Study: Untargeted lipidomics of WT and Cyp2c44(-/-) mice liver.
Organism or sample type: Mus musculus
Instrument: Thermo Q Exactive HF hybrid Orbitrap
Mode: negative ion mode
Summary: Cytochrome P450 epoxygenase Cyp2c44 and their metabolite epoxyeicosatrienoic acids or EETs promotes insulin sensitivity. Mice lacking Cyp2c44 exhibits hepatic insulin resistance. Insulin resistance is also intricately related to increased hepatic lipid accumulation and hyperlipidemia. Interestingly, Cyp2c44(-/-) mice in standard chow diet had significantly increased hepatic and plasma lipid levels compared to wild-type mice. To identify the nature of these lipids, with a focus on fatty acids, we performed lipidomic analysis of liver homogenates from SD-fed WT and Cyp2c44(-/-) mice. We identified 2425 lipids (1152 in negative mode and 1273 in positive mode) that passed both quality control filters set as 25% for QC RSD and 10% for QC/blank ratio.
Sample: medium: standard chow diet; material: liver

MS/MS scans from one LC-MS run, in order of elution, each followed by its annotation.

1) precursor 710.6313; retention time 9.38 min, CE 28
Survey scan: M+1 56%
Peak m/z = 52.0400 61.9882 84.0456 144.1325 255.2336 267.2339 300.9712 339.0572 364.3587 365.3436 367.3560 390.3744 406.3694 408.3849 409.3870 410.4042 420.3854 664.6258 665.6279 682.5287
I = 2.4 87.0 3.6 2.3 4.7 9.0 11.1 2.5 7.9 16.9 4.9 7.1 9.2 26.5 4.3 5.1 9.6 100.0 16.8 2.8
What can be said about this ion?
The ion is C43H84NO6-. Likely class: Sphingolipids.
Peak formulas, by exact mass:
  664.6258: C42H82NO4- loss of CH2O2
  420.3854: C27H50NO2-
  408.3849: C26H50NO2-
  406.3694: C26H48NO2-
  390.3744: C26H48NO-
  365.3436: C24H45O2-
  364.3587: C24H46NO-
  267.2339: C17H31O2-
  255.2336: C16H31O2-

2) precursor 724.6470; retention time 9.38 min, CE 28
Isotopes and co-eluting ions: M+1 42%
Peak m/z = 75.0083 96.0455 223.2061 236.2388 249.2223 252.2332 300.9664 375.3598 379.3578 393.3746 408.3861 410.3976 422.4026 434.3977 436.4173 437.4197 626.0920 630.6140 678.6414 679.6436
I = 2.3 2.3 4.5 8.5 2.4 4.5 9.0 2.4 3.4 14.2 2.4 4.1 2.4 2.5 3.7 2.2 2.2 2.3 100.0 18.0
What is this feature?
The ion is C44H86NO6-. Likely class: Sphingolipids.
Peak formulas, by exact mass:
  678.6414: C43H84NO4- loss of CH2O2
  393.3746: C26H49O2-
  252.2332: C16H30NO-
  236.2388: C16H30N-
  223.2061: C15H27O-

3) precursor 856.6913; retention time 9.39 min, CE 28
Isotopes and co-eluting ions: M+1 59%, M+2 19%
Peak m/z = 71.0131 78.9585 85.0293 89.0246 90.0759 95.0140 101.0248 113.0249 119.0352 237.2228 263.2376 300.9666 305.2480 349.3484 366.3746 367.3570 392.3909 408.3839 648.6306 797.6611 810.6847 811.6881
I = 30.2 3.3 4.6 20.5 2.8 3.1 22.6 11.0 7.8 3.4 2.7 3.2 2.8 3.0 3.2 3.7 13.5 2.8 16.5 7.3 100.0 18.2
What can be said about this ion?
The ion is C49H94NO10-.
Peak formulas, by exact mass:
  810.6847: C48H92NO8- loss of CH2O2
  648.6306: C42H82NO3-
  392.3909: C26H50NO-
  119.0352: C4H7O4-
  113.0249: C5H5O3-
  101.0248: C4H5O3-
  89.0246: C3H5O3-
  85.0293: C4H5O2-
  71.0131: C3H3O2-
